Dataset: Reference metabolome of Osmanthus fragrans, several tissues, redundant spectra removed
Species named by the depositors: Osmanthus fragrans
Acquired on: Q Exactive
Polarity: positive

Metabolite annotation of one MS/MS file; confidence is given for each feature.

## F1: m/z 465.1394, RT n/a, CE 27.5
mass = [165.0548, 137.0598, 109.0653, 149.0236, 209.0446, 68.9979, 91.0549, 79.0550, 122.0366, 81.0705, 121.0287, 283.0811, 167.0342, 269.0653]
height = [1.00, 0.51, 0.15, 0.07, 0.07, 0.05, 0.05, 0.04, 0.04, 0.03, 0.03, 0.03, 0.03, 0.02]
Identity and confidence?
The ion is C22H25O11+.
Annotated peaks: m/z 209.0446 C10H9O5+; m/z 165.0548 C9H9O3+; m/z 149.0236 C8H5O3+; m/z 137.0598 C8H9O2+; m/z 109.0653 C7H9O+; m/z 91.0549 C7H7+; m/z 79.0550 C6H7+; m/z 68.9979 C3HO2+

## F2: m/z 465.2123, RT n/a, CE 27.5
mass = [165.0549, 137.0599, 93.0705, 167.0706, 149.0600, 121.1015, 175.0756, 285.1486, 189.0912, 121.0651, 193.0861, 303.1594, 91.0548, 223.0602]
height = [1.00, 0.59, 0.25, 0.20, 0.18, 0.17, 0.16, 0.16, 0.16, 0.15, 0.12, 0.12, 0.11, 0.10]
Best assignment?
The ion is C24H33O9+.
Annotated peaks: m/z 303.1594 C18H23O4+; m/z 285.1486 C18H21O3+; m/z 223.0602 C11H11O5+; m/z 193.0861 C11H13O3+; m/z 189.0912 C12H13O2+; m/z 175.0756 C11H11O2+; m/z 167.0706 C9H11O3+; m/z 165.0549 C9H9O3+; m/z 149.0600 C9H9O2+; m/z 137.0599 C8H9O2+; m/z 121.1015 C9H13+; m/z 121.0651 C8H9O+; m/z 93.0705 C7H9+; m/z 91.0548 C7H7+

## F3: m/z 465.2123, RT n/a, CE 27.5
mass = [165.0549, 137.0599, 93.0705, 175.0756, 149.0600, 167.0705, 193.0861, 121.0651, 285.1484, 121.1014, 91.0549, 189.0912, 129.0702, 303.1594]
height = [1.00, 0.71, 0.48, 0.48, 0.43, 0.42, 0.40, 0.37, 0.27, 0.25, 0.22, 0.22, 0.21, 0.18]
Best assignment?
The ion is C24H33O9+.
Annotated peaks: m/z 303.1594 C18H23O4+; m/z 285.1484 C18H21O3+; m/z 193.0861 C11H13O3+; m/z 189.0912 C12H13O2+; m/z 175.0756 C11H11O2+; m/z 167.0705 C9H11O3+; m/z 165.0549 C9H9O3+; m/z 149.0600 C9H9O2+; m/z 137.0599 C8H9O2+; m/z 129.0702 C10H9+; m/z 121.1014 C9H13+; m/z 121.0651 C8H9O+; m/z 93.0705 C7H9+; m/z 91.0549 C7H7+

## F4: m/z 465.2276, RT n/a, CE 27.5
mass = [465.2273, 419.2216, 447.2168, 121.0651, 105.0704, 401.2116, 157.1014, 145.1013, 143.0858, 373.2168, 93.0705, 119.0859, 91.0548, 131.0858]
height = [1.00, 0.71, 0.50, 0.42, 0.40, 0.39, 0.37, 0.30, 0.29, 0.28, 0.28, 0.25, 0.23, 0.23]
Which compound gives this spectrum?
The ion is C28H33O6+.
Annotated peaks: m/z 465.2273 C28H33O6+ (precursor); m/z 447.2168 C28H31O5+ (loss of H2O); m/z 419.2216 C27H31O4+ (loss of CH2O2); m/z 401.2116 C27H29O3+ (loss of CH2O2 + H2O); m/z 373.2168 C26H29O2+ (loss of C2H4O4); m/z 157.1014 C12H13+; m/z 145.1013 C11H13+; m/z 143.0858 C11H11+; m/z 131.0858 C10H11+; m/z 121.0651 C8H9O+; m/z 119.0859 C9H11+; m/z 105.0704 C8H9+; m/z 93.0705 C7H9+; m/z 91.0548 C7H7+

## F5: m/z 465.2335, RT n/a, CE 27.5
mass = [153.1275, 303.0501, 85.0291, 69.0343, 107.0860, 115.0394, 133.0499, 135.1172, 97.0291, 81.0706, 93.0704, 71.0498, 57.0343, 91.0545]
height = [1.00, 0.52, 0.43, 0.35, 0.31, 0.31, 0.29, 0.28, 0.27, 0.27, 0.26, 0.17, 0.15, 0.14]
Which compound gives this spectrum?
The ion is C21H37O11+.
Annotated peaks: m/z 153.1275 C10H17O+; m/z 135.1172 C10H15+; m/z 133.0499 C5H9O4+; m/z 115.0394 C5H7O3+; m/z 107.0860 C8H11+; m/z 97.0291 C5H5O2+; m/z 93.0704 C7H9+; m/z 91.0545 C7H7+; m/z 85.0291 C4H5O2+; m/z 81.0706 C6H9+; m/z 71.0498 C4H7O+; m/z 69.0343 C4H5O+; m/z 57.0343 C3H5O+

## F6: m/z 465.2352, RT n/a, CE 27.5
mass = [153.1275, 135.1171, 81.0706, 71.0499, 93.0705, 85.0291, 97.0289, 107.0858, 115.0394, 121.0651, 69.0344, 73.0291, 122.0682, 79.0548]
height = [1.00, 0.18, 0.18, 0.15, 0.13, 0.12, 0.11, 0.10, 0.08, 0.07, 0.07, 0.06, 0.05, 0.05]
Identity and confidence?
The ion is C21H37O11+.
Annotated peaks: m/z 153.1275 C10H17O+; m/z 135.1171 C10H15+; m/z 121.0651 C8H9O+; m/z 115.0394 C5H7O3+; m/z 107.0858 C8H11+; m/z 97.0289 C5H5O2+; m/z 93.0705 C7H9+; m/z 85.0291 C4H5O2+; m/z 81.0706 C6H9+; m/z 79.0548 C6H7+; m/z 73.0291 C3H5O2+; m/z 71.0499 C4H7O+; m/z 69.0344 C4H5O+

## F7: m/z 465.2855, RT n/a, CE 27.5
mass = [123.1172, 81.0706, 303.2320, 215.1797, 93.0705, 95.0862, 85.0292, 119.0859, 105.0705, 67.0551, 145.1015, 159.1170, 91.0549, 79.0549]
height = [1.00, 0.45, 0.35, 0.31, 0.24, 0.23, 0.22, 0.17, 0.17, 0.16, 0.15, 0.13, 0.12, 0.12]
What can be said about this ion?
Formula C26H40O7 ([M+H]+), rings plus double bonds: 7. No structure assigned.
Annotated peaks: m/z 303.2320 C20H31O2+; m/z 215.1797 C16H23+; m/z 159.1170 C12H15+; m/z 145.1015 C11H13+; m/z 123.1172 C9H15+; m/z 119.0859 C9H11+; m/z 105.0705 C8H9+; m/z 95.0862 C7H11+; m/z 93.0705 C7H9+; m/z 91.0549 C7H7+; m/z 85.0292 C4H5O2+; m/z 81.0706 C6H9+; m/z 79.0549 C6H7+; m/z 67.0551 C5H7+

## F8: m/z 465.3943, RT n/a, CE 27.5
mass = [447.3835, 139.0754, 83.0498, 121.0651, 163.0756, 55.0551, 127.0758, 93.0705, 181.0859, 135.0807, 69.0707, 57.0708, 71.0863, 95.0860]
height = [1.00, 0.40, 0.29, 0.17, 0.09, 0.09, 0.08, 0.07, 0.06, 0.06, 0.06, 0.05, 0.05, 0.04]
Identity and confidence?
The ion is C29H53O4+.
Annotated peaks: m/z 447.3835 C29H51O3+ (loss of H2O); m/z 181.0859 C10H13O3+; m/z 163.0756 C10H11O2+; m/z 139.0754 C8H11O2+; m/z 135.0807 C9H11O+; m/z 127.0758 C7H11O2+; m/z 121.0651 C8H9O+; m/z 95.0860 C7H11+; m/z 93.0705 C7H9+; m/z 83.0498 C5H7O+; m/z 71.0863 C5H11+; m/z 69.0707 C5H9+; m/z 57.0708 C4H9+; m/z 55.0551 C4H7+
